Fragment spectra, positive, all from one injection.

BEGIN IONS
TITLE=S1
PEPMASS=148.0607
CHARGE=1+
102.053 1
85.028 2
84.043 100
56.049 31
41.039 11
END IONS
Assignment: C5H9NO4, seen as [M+H]+. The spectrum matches glutamic acid, C(=O)(O)CCC(N)C(=O)O (MSI level 2). Class: Organic acids and derivatives / Carboxylic acids and derivatives. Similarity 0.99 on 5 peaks. Retention 6.6 min.
Peak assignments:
- 85.028 = C4H5O2+ (loss of CH5NO2)
- 84.043 = C4H6NO+ (loss of CH2O2 + H2O)
- 56.049 = C3H6N+ (loss of C2H4O4)
- 41.039 = C3H5+

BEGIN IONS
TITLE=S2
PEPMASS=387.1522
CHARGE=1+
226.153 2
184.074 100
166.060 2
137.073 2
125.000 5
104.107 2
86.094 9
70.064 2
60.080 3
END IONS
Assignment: Ion formula C13H28N2O9P+; adduct and structure open. Estimated probability 0.98. Retention 6.8 min.
Peak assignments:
- 125.000 = C2H6O4P+
Candidates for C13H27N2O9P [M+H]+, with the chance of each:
- CC(=O)NC1C(OP(=O)([O-])OCC[N+](C)(C)C)OC(CO)C(O)C1O (in silico) 0.11
- none of these 0.89

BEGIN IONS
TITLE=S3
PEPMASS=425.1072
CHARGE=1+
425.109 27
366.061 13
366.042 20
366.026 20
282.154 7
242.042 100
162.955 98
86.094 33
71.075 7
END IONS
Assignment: Ion formula C13H27KN2O9P+; adduct and structure open. This ion alone may not settle the call. Estimated probability 0.96. Retention 6.8 min.

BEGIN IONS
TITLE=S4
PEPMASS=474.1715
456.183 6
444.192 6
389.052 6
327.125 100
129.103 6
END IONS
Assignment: No confident match or formula. Retention 6.9 min.

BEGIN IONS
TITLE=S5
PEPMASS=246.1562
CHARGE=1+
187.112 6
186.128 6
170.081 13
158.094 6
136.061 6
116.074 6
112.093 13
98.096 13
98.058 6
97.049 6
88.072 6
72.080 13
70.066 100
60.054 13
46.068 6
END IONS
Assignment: Likely formula C9H19N5O3 ([M+H]+, ion C9H20N5O3+). Estimated probability 0.93. Retention 6.9 min.
Peak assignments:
- 98.096 = C6H12N+
- 72.080 = C4H10N+
- 70.066 = C4H8N+
Candidates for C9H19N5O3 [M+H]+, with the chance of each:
- Arginylalanine, CC(NC(=O)C(N)CCCNC(=N)N)C(=O)O 0.42
- alanylarginine, CC(N)C(=O)NC(CCCN=C(N)N)C(=O)O 0.05
- none of these 0.53

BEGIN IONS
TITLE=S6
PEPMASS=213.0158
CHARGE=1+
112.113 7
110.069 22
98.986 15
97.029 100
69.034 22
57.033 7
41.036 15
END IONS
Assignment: Ion formula C5H10O7P+; adduct and structure open. Estimated probability 0.99. Retention 7.2 min.
Peak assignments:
- 97.029 = C5H5O2+
- 69.034 = C4H5O+
- 57.033 = C3H5O+
Candidates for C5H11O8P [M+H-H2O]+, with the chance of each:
- Ribulose 5-phosphate, O=C(CO)C(O)C(O)COP(=O)(O)O 0.30
- Ribose 5-phosphate, O=P(O)(O)OCC1OC(O)C(O)C1O 0.25
- none of these 0.45

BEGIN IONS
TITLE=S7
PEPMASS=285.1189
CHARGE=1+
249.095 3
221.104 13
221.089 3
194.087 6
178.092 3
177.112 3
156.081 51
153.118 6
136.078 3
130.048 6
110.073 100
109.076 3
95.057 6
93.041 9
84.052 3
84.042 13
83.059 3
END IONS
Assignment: Level 3: related to the [M+H]+ ion of N-Acetylhistidine, CC(O)=NC(Cc1cnc[nH]1)C(=O)O, with +C3H5NO2 (+87.0320 Da). That gives C11H16N4O5 ([M+H]+). The scaffold is a hypothesis. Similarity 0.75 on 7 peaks. Retention 7.2 min.
Peak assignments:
- 221.104 = C10H13N4O2+ (loss of CH2O2 + H2O)
- 83.059 = C4H7N2+

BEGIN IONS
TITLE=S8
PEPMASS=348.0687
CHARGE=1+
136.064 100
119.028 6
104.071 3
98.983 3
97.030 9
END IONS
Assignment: [M+H]+ of C10H14N5O7P: adenosine 5'-monophosphate, Nc1ncnc2c1ncn2C1OC(COP(=O)(O)O)C(O)C1O, or an isomer much like it. Estimated probability 0.93. Retention 7.3 min.
Candidates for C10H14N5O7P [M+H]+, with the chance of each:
- adenosine 5'-monophosphate, Nc1ncnc2c1ncn2C1OC(COP(=O)(O)O)C(O)C1O 0.39
- 2'-Adenylic acid, Nc1ncnc2c1ncn2C1OC(CO)C(O)C1OP(=O)(O)O 0.05
- 3'-AMP, Nc1ncnc2c1ncn2C1OC(CO)C(OP(=O)(O)O)C1O 0.04
- 7-(5-O-phosphono-ribofuranosyl)-7H-purin-2-amine, N=c1nc2ncn(C3OC(COP(=O)(O)O)C(O)C3O)c2c[nH]1 0.03
- none of these 0.49

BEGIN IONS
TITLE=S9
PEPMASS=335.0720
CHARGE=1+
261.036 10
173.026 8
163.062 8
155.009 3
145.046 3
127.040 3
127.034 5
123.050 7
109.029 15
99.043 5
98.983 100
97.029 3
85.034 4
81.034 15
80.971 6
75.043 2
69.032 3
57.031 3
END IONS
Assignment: Likely formula C9H19O11P ([M+H]+, ion C9H20O11P+). Class: Glycerophospholipids. Estimated probability 0.98. Retention 7.3 min.
Peak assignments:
- 261.036 = C6H14O9P+ (loss of C3H6O2)
- 109.029 = C6H5O2+
- 99.043 = C5H7O2+
- 98.983 = H4O4P+
- 81.034 = C5H5O+
Candidates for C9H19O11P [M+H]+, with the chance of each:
- Glycerylphosphoinositol, O=P(O)(OCC(O)CO)OC1C(O)C(O)C(O)C(O)C1O 0.39
- O=P(O)(OCC(O)CO)OC1OC(CO)C(O)C(O)C1O 0.04
- O=P(O)(OC(CO)CO)OC1C(O)C(O)C(O)C(O)C1O (in silico) 0.03
- none of these 0.54

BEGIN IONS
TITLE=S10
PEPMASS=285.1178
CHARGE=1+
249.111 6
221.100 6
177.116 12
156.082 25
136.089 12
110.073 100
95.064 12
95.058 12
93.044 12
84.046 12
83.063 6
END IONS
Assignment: Likely formula C11H16N4O5 ([M+H]+, ion C11H17N4O5+). Estimated probability 0.97. Retention 7.3 min.
Peak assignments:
- 93.044 = C5H5N2+
Candidates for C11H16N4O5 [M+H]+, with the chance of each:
- Glutamylhistidine, NC(CCC(=O)O)C(=O)NC(Cc1c[nH]cn1)C(=O)O 0.22
- none of these 0.78

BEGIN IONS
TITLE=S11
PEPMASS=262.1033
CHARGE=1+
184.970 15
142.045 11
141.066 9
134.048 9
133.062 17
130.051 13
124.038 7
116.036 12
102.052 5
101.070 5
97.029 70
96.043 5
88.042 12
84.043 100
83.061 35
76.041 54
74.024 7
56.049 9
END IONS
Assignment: Likely formula C9H15N3O6 ([M+H]+, ion C9H16N3O6+). Class: Carboxylic acids and derivatives. Estimated probability 0.95. Retention 7.3 min.
Peak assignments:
- 141.066 = C6H9N2O2+
- 133.062 = C4H9N2O3+
- 130.051 = C5H8NO3+
- 124.038 = C6H6NO2+
- 101.070 = C4H9N2O+
- 97.029 = C5H5O2+
- 96.043 = C5H6NO+
- 84.043 = C4H6NO+
- 83.061 = C4H7N2+
- 74.024 = C2H4NO2+
- 56.049 = C3H6N+
Candidates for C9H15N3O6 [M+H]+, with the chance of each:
- NC(CCC(=O)NCC(=O)NCC(=O)O)C(=O)O 0.19
- none of these 0.81

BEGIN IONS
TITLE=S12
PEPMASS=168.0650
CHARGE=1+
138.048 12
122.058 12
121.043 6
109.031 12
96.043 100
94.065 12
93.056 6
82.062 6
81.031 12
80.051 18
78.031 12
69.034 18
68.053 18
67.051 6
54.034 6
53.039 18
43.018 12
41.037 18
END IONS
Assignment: Ion formula C8H10NO3+; adduct and structure open. May be an in-source fragment. Estimated probability 0.99. Retention 7.3 min.
Peak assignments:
- 96.043 = C5H6NO+ (loss of C3H4O2)
- 94.065 = C6H8N+ (loss of C2H2O3)
- 80.051 = C5H6N+ (loss of C3H4O3)
- 69.034 = C4H5O+ (loss of C4H5NO2)
- 54.034 = C3H4N+
- 53.039 = C4H5+
- 43.018 = C2H3O+
- 41.037 = C3H5+

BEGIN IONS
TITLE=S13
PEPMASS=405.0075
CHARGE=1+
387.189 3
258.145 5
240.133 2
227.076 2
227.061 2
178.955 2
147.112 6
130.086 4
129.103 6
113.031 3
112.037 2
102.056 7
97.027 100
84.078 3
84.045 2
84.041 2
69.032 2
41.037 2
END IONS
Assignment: Level 3: C9H14N2O12P2 | [M+H]+ | Uridine 5'-diphosphate or isomer | O=c1ccn(C2OC(COP(=O)(O)OP(=O)(O)O)C(O)C2O)c(=O)[nH]1. Belongs to Pyrimidine nucleotides. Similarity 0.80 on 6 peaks. Retention 7.3 min.
Peak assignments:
- 97.027 = C5H5O2+
- 69.032 = C4H5O+

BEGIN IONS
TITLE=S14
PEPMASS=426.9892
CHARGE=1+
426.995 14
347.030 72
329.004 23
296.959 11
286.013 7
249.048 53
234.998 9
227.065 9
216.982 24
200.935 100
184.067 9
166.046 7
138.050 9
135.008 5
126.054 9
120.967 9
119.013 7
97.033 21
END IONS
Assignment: C9H14N2O12P2, [M+Na]+: Uridine 5'-diphosphate or an isomer (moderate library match). O=c1ccn(C2OC(COP(=O)(O)OP(=O)(O)O)C(O)C2O)c(=O)[nH]1. Belongs to Nucleosides, nucleotides, and analogues > Pyrimidine nucleotides. Retention 7.3 min.
Peak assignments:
- 426.995 = C9H14N2NaO12P2+ (precursor)
- 200.935 = C2H3O7P2+
- 166.046 = C6H9NNaO3+
- 120.967 = C2H2O4P+

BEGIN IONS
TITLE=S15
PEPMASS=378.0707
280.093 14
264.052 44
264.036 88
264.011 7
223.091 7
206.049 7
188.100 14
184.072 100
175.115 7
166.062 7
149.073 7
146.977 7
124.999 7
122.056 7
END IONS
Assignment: Unknown. Retention 7.4 min.

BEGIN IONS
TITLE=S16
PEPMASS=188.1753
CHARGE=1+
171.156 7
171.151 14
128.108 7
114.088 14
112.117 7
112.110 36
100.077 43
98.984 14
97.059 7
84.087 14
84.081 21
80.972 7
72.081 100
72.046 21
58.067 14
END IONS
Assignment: Likely formula C9H21N3O ([M+H]+, ion C9H22N3O+). Estimated probability 0.99. Retention 7.4 min.
Peak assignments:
- 128.108 = C7H14NO+ (loss of C2H8N2)
- 100.077 = C5H10NO+ (loss of C4H12N2)
- 84.081 = C5H10N+
- 72.081 = C4H10N+
Candidates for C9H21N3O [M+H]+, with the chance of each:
- N1-Acetylspermidine, CC(=O)NCCCNCCCCN 0.26
- N8-Acetylspermidine, CC(=O)NCCCCNCCCN 0.05
- none of these 0.69

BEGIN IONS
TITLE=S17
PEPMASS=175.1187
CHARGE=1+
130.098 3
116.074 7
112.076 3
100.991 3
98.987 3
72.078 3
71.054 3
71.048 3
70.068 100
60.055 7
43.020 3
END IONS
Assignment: [M+H]+, C6H14N4O2, N=C(N)NCCCC(N)C(=O)O, Arginine [level 2]. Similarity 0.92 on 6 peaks. Retention 7.4 min.
Peak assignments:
- 130.098 = C5H12N3O+ (loss of CH3NO)
- 71.048 = C4H7O+

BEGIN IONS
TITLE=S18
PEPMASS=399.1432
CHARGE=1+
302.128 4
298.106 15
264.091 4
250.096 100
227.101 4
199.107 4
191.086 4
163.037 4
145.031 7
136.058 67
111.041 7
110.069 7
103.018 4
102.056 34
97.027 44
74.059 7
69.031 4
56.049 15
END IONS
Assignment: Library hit: S-adenosyl-L-methionine; C15H22N6O5S; [M+H]+; C1(C[S+](C)CCC(N)C(=O)[O-])OC(n2cnc3c(N)ncnc32)C(O)C1O. Class: 5-deoxyribonucleosides. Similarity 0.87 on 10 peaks. Retention 7.4 min.
Peak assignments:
- 250.096 = C7H16N5O3S+
- 145.031 = C6H9O2S+
- 102.056 = C4H8NO2+
- 97.027 = C5H5O2+
- 74.059 = C3H8NO+
- 56.049 = C3H6N+

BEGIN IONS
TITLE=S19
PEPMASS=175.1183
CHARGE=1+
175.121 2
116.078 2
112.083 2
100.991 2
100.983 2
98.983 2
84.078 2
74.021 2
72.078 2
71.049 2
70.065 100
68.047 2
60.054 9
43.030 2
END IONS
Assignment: Putatively Arginine (C6H14N4O2, [M+H]+): N=C(N)NCCCC(N)C(=O)O. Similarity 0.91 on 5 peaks. Retention 7.5 min.
Peak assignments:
- 175.121 = C6H15N4O2+ (precursor)
- 71.049 = C4H7O+
- 70.065 = C4H8N+

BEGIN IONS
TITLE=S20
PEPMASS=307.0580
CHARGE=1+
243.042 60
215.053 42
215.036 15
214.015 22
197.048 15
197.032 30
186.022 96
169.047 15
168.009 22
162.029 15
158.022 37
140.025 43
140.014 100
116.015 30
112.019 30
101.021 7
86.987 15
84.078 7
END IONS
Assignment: Likely formula C10H14N2O7S ([M+H]+, ion C10H15N2O7S+). Class: Carboxylic acids and derivatives. Estimated probability 0.94. Retention 7.5 min.
Peak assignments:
- 243.042 = C9H11N2O4S+ (loss of CH2O2 + H2O)
- 215.053 = C9H11O6+ (loss of CH4N2OS)
- 215.036 = C9H11O4S+ (loss of CH4N2O3)
- 214.015 = C8H8NO4S+ (loss of C2H7NO3)
- 197.048 = C6H13O5S+
- 186.022 = C7H8NO3S+
- 116.015 = C4H6NOS+

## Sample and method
Source: Homo sapiens
Acquired on: ABI Sciex 6600 TripleTOF
Genotype: circLARP2 knockout
Material: Cultured cells
Strain: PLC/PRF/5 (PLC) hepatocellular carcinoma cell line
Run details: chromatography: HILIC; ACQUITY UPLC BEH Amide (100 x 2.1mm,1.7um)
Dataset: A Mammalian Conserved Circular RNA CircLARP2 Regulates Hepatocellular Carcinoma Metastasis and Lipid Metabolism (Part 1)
